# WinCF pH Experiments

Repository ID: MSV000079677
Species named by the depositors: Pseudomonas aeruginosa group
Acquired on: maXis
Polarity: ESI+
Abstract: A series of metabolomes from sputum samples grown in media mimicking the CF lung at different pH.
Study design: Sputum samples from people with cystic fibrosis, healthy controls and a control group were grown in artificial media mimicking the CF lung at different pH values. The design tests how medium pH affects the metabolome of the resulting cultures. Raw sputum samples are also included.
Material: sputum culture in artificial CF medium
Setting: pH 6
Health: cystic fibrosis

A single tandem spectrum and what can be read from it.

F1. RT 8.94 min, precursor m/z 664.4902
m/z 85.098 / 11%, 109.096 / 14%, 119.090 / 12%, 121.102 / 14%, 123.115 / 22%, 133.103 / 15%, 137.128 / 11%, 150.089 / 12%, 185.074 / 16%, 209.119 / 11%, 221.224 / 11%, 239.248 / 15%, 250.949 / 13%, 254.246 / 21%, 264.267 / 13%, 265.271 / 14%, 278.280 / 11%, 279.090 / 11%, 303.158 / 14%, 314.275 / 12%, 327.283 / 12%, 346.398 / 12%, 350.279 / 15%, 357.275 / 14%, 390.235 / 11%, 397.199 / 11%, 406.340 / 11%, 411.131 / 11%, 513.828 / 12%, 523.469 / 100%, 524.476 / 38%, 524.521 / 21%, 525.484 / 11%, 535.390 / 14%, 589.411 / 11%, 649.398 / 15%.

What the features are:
F1 (664.4902): Fragments are those of a phosphatidylethanolamine. Mass fits PE 30:0, C35H70NO8P, as [M+H]+.
Fragment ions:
m/z 209.119 C15H15N+•
m/z 254.246 C16H32NO+
m/z 264.267 C18H34N+
m/z 303.158 C18H23O4+
m/z 350.279 C22H38O3+•
m/z 397.199 C17H34O8P+
m/z 523.469 C33H63O4+
m/z 525.484 C33H65O4+
m/z 535.390 C32H56O4P+
